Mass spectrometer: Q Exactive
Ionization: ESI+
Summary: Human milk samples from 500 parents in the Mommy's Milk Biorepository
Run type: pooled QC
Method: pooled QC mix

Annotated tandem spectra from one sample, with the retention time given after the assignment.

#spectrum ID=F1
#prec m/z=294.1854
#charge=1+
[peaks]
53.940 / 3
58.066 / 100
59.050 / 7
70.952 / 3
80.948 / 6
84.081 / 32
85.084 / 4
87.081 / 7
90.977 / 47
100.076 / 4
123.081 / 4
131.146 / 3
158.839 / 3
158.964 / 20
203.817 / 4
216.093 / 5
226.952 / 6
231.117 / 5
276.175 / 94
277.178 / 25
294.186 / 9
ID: Likely formula C20H23NO ([M+H]+, ion C20H24NO+). Likely class: Dibenzocycloheptenes. Observed at 3.4 min.
Possible structures for C20H23NO [M+H]+ (probability): E-10-Hydroxyamitriptyline, CN(C)CCC=C1c2ccccc2CC(O)c2ccccc21, p=0.30; CN(C)CCCC1(O)c2ccccc2C=Cc2ccccc21, p=0.14; CN(C)CCCC1(O)C=c2ccccc2=Cc2ccccc21, p=0.06; not listed, p=0.50
Fragment ions: 58.066: C3H8N+; 59.050: C3H7O+; 84.081: C5H10N+; 87.081: C5H11O+; 123.081: C8H11O+ (C12H13N lost); 231.117: C18H15+ (C2H9NO lost); 276.175: C20H22N+ (H2O lost); 294.186: C20H24NO+ (precursor)

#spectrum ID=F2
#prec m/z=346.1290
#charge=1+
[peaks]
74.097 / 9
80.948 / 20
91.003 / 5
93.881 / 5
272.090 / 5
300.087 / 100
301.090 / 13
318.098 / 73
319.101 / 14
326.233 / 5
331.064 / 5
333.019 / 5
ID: Likely formula C18H19NO6 ([M+H]+, ion C18H20NO6+). Observed at 3.2 min.
Fragment ions: 74.097: C4H12N+; 91.003: C2H3O4+; 300.087: C16H14NO5+ (C2H6O lost); 318.098: C16H16NO6+ (C2H4 lost)

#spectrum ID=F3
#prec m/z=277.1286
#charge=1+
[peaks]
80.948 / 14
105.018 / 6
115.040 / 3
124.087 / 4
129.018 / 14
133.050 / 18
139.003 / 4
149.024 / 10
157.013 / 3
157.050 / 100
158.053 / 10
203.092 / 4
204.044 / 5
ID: C12H20O7, seen as [M+H]+; assigned to Triethyl citrate, CCOC(=O)CC(O)(CC(=O)OCC)C(=O)OCC. Likely class: Carboxylic acids and derivatives. Observed at 3.4 min.
Possible structures for C12H20O7 [M+H]+ (probability): Triethyl citrate, CCOC(=O)CC(O)(CC(=O)OCC)C(=O)OCC, p=0.91; not listed, p=0.09
Fragment ions: 105.018: C3H5O4+ (C9H16O3 lost); 129.018: C5H5O4+ (C7H16O3 lost); 133.050: C5H9O4+ (C7H12O3 lost); 149.024: C8H5O3+ (C4H16O4 lost); 157.050: C7H9O4+ (C5H12O3 lost)

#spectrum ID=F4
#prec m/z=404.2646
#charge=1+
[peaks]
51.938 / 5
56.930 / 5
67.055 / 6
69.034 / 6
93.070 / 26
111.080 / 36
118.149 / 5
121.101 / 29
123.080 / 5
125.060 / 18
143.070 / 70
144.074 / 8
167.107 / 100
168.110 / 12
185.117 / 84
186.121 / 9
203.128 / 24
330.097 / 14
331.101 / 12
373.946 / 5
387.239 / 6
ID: Neutral formula C20H34O7 ([M+NH4]+); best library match 2-[5-[2-[2-[5-(2-hydroxypropyl)oxolan-2-yl]propanoyloxy]propyl]oxolan-2-yl]propanoic acid, SMILES CC(O)CC1CCC(C(C)C(=O)OC(C)CC2CCC(C(C)C(=O)O)O2)O1. No standard was run, so an isomer is possible. (Organic acids and derivatives / Carboxylic acids and derivatives). Observed at 3.9 min.
Fragment ions: 67.055: C5H7+; 69.034: C4H5O+; 93.070: C7H9+; 111.080: C7H11O+; 121.101: C9H13+; 125.060: C7H9O2+; 143.070: C7H11O3+ from *C1CCC(C(C)C(=O)O)O1; 167.107: C10H15O2+; 185.117: C10H17O3+; 203.128: C10H19O4+

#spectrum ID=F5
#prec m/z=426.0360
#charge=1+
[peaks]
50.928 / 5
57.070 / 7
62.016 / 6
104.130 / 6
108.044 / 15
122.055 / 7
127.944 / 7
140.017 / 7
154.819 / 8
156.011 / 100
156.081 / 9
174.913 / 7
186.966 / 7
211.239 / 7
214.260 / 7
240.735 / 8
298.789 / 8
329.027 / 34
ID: Likely formula C15H15N5O4S3 ([M+H]+, ion C15H16N5O4S3+). Likely class: Benzene and substituted derivatives. Observed at 3.3 min.
Possible structures for C15H15N5O4S3 [M+H]+ (probability): Cc1nnc(NS(=O)(=O)c2ccc(NS(=O)(=O)c3ccc(N)cc3)cc2)s1 (in silico), p=0.22; not listed, p=0.78
Fragment ions: 57.070: C4H9+; 108.044: C6H6NO+; 140.017: C6H6NOS+; 156.011: C6H6NO2S+; 156.081: C11H10N+

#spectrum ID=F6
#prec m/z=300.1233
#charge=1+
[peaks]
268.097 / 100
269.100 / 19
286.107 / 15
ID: Likely formula C17H17NO4 ([M+H]+, ion C17H18NO4+). Likely class: Coumarins and derivatives. Observed at 4.1 min.
Possible structures for C17H17NO4 [M+H]+ (probability): COC(=O)c1cc2cc3c4c(c2oc1=O)CCCN4CCC3 (in silico), p=0.20; not listed, p=0.80
Fragment ions: 268.097: C16H14NO3+ (CH4O lost); 286.107: C16H16NO4+ (CH2 lost)

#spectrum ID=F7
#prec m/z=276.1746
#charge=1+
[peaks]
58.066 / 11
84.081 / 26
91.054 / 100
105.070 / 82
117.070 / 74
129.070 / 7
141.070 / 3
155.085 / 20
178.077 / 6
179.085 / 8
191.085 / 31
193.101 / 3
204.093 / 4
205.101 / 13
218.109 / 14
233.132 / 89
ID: Likely formula C20H21N ([M+H]+, ion C20H22N+). Likely class: Dibenzocycloheptenes. Observed at 3.6 min.
Fragment ions: 58.066: C3H8N+; 84.081: C5H10N+ (C15H12 lost); 91.054: C7H7+ (C13H15N lost); 105.070: C8H9+ (C12H13N lost); 117.070: C9H9+ (C11H13N lost); 129.070: C10H9+ (C10H13N lost); 155.085: C12H11+ (C8H11N lost); 179.085: C14H11+ (C6H11N lost); 191.085: C15H11+ (C5H11N lost); 205.101: C16H13+ (C4H9N lost); 218.109: C17H14+•; 233.132: C18H17+ (C2H5N lost)

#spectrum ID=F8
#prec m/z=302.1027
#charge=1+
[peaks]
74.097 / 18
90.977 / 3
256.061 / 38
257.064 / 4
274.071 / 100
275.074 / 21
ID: Ion formula probably C16H16NO5+. Observed at 3.9 min.
Possible structures for C16H15NO5 [M+H]+ (probability): CCOC(=O)c1cn2c(cc1=O)-c1cc(O)c(O)cc1CC2, p=0.07; CCOC(=O)c1cn2c3c(cc(OC)cc3c1=O)C(=O)CC2, p=0.07; not listed, p=0.86
Fragment ions: 256.061: C14H10NO4+ (C2H6O lost); 274.071: C14H12NO5+ (C2H4 lost)

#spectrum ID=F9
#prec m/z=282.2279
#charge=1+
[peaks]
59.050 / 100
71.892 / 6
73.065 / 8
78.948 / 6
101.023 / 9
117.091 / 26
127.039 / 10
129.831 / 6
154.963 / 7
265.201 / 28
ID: Likely formula C13H28O5 ([M+NH4]+, ion C13H32NO5+). Likely class: Organooxygen compounds. Observed at 3.0 min.
Possible structures for C13H28O5 [M+NH4]+ (probability): 3-[3-[3-(3-methoxypropoxy)propoxy]propoxy]propan-1-ol, COCCCOCCCOCCCOCCCO, p=0.10; COCC(C)OCC(C)OCC(C)OCC(C)O, p=0.06; not listed, p=0.84
Fragment ions: 59.050: C3H7O+; 73.065: C4H9O+; 101.023: C4H5O3+ (C9H27NO2 lost); 117.091: C6H13O2+ (C7H19NO3 lost); 265.201: C13H29O5+ (NH3 lost)

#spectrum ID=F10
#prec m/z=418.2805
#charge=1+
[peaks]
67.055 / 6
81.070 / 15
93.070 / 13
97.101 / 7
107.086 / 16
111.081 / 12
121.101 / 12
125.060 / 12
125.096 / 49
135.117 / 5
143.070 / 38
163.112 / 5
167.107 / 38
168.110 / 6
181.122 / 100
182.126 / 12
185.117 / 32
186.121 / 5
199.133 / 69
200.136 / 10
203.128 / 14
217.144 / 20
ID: Likely formula C21H36O7 ([M+NH4]+, ion C21H40NO7+). Likely class: Carboxylic acids and derivatives. Observed at 4.1 min.
Possible structures for C21H36O7 [M+NH4]+ (probability): Bonactin, CCC(O)CC1CCC(C(C)C(=O)OC(C)CC2CCC(C(C)C(=O)O)O2)O1, p=0.25; homononactyl nonactate, CCC(CC1CCC(C(C)C(=O)O)O1)OC(=O)C(C)C1CCC(CC(C)O)O1, p=0.08; Feigrisolide C, CCC(O)CC1CCC(O)C(C)C(=O)OC(C)CC2CCC(O2)C(C)C(=O)O1, p=0.07; not listed, p=0.60
Fragment ions: 67.055: C5H7+; 81.070: C6H9+; 93.070: C7H9+; 97.101: C7H13+; 107.086: C8H11+; 111.081: C7H11O+; 121.101: C9H13+; 125.060: C7H9O2+; 125.096: C8H13O+; 135.117: C10H15+; 143.070: C7H11O3+; 163.112: C11H15O+; 167.107: C10H15O2+; 181.122: C11H17O2+; 185.117: C10H17O3+; 199.133: C11H19O3+; 203.128: C10H19O4+; 217.144: C11H21O4+

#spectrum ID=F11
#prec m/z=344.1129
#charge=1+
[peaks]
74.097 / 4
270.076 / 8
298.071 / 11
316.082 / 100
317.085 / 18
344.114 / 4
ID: Likely formula C18H17NO6 ([M+H]+, ion C18H18NO6+). Observed at 3.3 min.
Fragment ions: 270.076: C15H12NO4+ (C3H6O2 lost); 298.071: C16H12NO5+ (C2H6O lost); 316.082: C16H14NO6+ (C2H4 lost); 344.114: C18H18NO6+ (precursor)

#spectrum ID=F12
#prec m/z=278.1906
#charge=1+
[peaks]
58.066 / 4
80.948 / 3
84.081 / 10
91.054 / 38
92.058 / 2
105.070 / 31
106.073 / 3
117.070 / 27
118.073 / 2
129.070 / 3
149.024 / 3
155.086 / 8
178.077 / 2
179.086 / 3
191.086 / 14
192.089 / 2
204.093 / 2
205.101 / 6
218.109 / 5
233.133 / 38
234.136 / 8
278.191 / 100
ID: Composition C20H24N+; not identified further. Likely class: Dibenzocycloheptenes. Observed at 3.9 min.
Fragment ions: 58.066: C3H8N+; 84.081: C5H10N+ (C15H14 lost); 91.054: C7H7+ (C13H17N lost); 105.070: C8H9+ (C12H15N lost); 117.070: C9H9+ (C11H15N lost); 129.070: C10H9+ (C10H15N lost); 155.086: C12H11+ (C8H13N lost); 179.086: C14H11+ (C6H13N lost); 191.086: C15H11+ (C5H13N lost); 205.101: C16H13+ (C4H11N lost); 218.109: C17H14+•; 233.133: C18H17+ (C2H7N lost); 278.191: C20H24N+ (precursor)

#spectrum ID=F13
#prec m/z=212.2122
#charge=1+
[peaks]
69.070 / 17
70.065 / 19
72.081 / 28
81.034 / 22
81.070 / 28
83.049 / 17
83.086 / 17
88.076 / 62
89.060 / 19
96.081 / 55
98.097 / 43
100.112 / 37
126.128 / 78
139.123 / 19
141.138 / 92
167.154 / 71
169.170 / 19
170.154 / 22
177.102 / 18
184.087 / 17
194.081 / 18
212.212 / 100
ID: Composition C12H26N3+; not identified further. Another ion of the same compound would help confirm this. Observed at 4.4 min.
Fragment ions: 69.070: C5H9+ (C7H17N3 lost); 70.065: C4H8N+ (C8H18N2 lost); 72.081: C4H10N+ (C8H16N2 lost); 81.070: C6H9+ (C6H17N3 lost); 83.086: C6H11+ (C6H15N3 lost); 96.081: C6H10N+ (C6H16N2 lost); 98.097: C6H12N+ (C6H14N2 lost); 100.112: C6H14N+ (C6H12N2 lost); 126.128: C8H16N+ (C4H10N2 lost); 139.123: C8H15N2+ (C4H11N lost); 141.138: C8H17N2+ (C4H9N lost); 167.154: C10H19N2+ (C2H7N lost); 169.170: C10H21N2+ (C2H5N lost); 212.212: C12H26N3+ (precursor)

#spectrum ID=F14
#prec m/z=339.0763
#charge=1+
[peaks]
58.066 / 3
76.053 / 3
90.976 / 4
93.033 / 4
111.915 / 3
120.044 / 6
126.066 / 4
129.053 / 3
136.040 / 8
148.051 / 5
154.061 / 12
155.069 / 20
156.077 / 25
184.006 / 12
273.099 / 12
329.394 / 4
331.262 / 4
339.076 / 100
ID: Likely formula C13H14N4O5S ([M+H]+, ion C13H15N4O5S+). Likely class: Benzene and substituted derivatives. Observed at 3.1 min.
Possible structures for C13H14N4O5S [M+H]+ (probability): COc1cc(NS(=O)(=O)c2ccc(NC=O)cc2)nc(OC)n1, p=0.49; COc1cc(OC)nc(NS(=O)(=O)c2ccc(NC=O)cc2)n1 (in silico), p=0.06; not listed, p=0.45
Fragment ions: 58.066: C3H8N+; 93.033: C6H5O+; 120.044: C7H6NO+; 126.066: C5H8N3O+; 136.040: C7H6NO2+; 148.051: C7H6N3O+ (C6H9NO4S lost); 154.061: C6H8N3O2+ (C7H7NO3S lost); 155.069: C6H9N3O2+•; 156.077: C6H10N3O2+ (C7H5NO3S lost); 184.006: C7H6NO3S+ (C6H9N3O2 lost); 273.099: C13H13N4O3+ (H2O2S lost); 339.076: C13H15N4O5S+ (precursor)

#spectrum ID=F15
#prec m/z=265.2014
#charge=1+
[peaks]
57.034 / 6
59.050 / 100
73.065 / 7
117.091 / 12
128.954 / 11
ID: Likely formula C13H28O5 ([M+H]+, ion C13H29O5+). Likely class: Organooxygen compounds. Observed at 3.0 min.
Possible structures for C13H28O5 [M+H]+ (probability): COCC(C)OCC(C)OCC(C)OCC(C)O, p=0.09; 2-[2-[2-(2-methoxypropoxy)propoxy]propoxy]propan-1-ol, COC(C)COC(C)COC(C)COC(C)CO, p=0.08; not listed, p=0.83
Fragment ions: 57.034: C3H5O+; 59.050: C3H7O+; 73.065: C4H9O+ (C9H20O4 lost); 117.091: C6H13O2+ (C7H16O3 lost)

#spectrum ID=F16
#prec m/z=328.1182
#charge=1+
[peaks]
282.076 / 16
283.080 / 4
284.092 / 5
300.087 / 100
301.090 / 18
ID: Likely formula C18H17NO5 ([M+H]+, ion C18H18NO5+). Observed at 3.7 min.
Fragment ions: 282.076: C16H12NO4+ (C2H6O lost); 284.092: C16H14NO4+ (C2H4O lost); 300.087: C16H14NO5+ (C2H4 lost)

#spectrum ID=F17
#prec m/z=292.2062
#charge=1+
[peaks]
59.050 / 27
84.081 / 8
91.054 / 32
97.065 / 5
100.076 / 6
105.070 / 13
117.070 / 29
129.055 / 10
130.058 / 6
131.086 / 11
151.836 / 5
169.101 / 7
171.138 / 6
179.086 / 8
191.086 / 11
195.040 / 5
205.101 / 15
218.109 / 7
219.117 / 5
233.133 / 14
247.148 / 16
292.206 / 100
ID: Likely formula C21H25N ([M+H]+, ion C21H26N+). Observed at 3.8 min.
Possible structures for C21H25N [M+H]+ (probability): Melitracen, CN(C)CCC=C1c2ccccc2C(C)(C)c2ccccc21, p=0.12; CN(C)CCCC12CCC(c3ccccc31)c1ccccc12, p=0.08; CN(C)CCCC1c2ccccc2C2CC2c2ccccc21, p=0.05; CC1Cc2ccccc2C(=CCCN(C)C)c2ccccc21, p=0.03; not listed, p=0.72
Fragment ions: 84.081: C5H10N+; 91.054: C7H7+; 105.070: C8H9+ (C13H17N lost); 117.070: C9H9+ (C12H17N lost); 131.086: C10H11+ (C11H15N lost); 169.101: C13H13+ (C8H13N lost); 179.086: C14H11+ (C7H15N lost); 191.086: C15H11+ (C6H15N lost); 205.101: C16H13+ (C5H13N lost); 218.109: C17H14+•; 219.117: C17H15+ (C4H11N lost); 233.133: C18H17+ (C3H9N lost); 247.148: C19H19+ (C2H7N lost); 292.206: C21H26N+ (precursor)

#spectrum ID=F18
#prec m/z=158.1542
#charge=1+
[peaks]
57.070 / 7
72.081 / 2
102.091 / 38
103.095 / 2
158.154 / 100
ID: Likely formula C9H19NO ([M+H]+, ion C9H20NO+). Observed at 3.9 min.
Fragment ions: 57.070: C4H9+ (C5H11NO lost); 72.081: C4H10N+ (C5H10O lost); 102.091: C5H12NO+ (C4H8 lost); 158.154: C9H20NO+ (precursor)

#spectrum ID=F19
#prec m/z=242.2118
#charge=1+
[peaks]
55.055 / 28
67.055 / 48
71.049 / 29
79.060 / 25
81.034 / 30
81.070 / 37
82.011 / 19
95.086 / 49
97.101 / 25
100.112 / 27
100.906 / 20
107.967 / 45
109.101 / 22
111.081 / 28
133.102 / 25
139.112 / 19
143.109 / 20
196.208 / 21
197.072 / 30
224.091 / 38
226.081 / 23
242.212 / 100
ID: Composition C14H28NO2+; not identified further. Observed at 4.4 min.
Possible structures for C14H24O2 [M+NH4]+ (probability): Neryl butyrate, CCCC(=O)OCC=C(C)CCC=C(C)C, p=0.10; 1,5-Dimethyl-1-vinylhex-4-enyl isobutyrate, C=CC(C)(CCC=C(C)C)OC(=O)C(C)C, p=0.07; not listed, p=0.83
Fragment ions: 55.055: C4H7+ (C10H21NO2 lost); 67.055: C5H7+ (C9H21NO2 lost); 71.049: C4H7O+ (C10H21NO lost); 81.034: C5H5O+ (C9H23NO lost); 81.070: C6H9+ (C8H19NO2 lost); 95.086: C7H11+ (C7H17NO2 lost); 97.101: C7H13+ (C7H15NO2 lost); 100.112: C6H14N+ (C8H14O2 lost); 109.101: C8H13+ (C6H15NO2 lost); 111.081: C7H11O+ (C7H17NO lost); 133.102: C10H13+ (C4H15NO2 lost); 139.112: C9H15O+ (C5H13NO lost); 242.212: C14H28NO2+ (precursor)

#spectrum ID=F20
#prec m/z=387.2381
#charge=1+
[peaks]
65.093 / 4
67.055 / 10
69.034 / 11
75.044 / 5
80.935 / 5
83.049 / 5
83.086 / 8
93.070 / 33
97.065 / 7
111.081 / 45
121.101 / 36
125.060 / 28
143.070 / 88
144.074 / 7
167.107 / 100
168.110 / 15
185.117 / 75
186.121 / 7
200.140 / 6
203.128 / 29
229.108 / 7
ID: Neutral formula C20H34O7 ([M+H]+); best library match 2-[5-[2-[2-[5-(2-hydroxypropyl)oxolan-2-yl]propanoyloxy]propyl]oxolan-2-yl]propanoic acid, SMILES CC(O)CC1CCC(C(C)C(=O)OC(C)CC2CCC(C(C)C(=O)O)O2)O1. Class: Carboxylic acids and derivatives. Observed at 3.9 min.
Fragment ions: 67.055: C5H7+; 69.034: C4H5O+; 75.044: C3H7O2+; 83.049: C5H7O+; 83.086: C6H11+; 93.070: C7H9+; 97.065: C6H9O+; 111.081: C7H11O+; 121.101: C9H13+; 125.060: C7H9O2+; 143.070: C7H11O3+ from *C1CCC(C(C)C(=O)O)O1; 167.107: C10H15O2+; 185.117: C10H17O3+; 203.128: C10H19O4+ (C10H16O3 lost)

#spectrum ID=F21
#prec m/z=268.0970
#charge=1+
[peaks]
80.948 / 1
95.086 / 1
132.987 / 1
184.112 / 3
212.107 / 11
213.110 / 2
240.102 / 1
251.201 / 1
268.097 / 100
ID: Composition C16H14NO3+; not identified further. Likely class: Coumarins and derivatives. Observed at 4.1 min.
Possible structures for C16H15NO4 [M+H-H2O]+ (probability): Coumarin 343, O=C(O)c1cc2cc3c4c(c2oc1=O)CCCN4CCC3, p=0.30; not listed, p=0.70
Fragment ions: 184.112: C13H14N+ (C3O3 lost); 212.107: C14H14NO+ (C2O2 lost); 240.102: C15H14NO2+ (CO lost); 268.097: C16H14NO3+ (precursor)
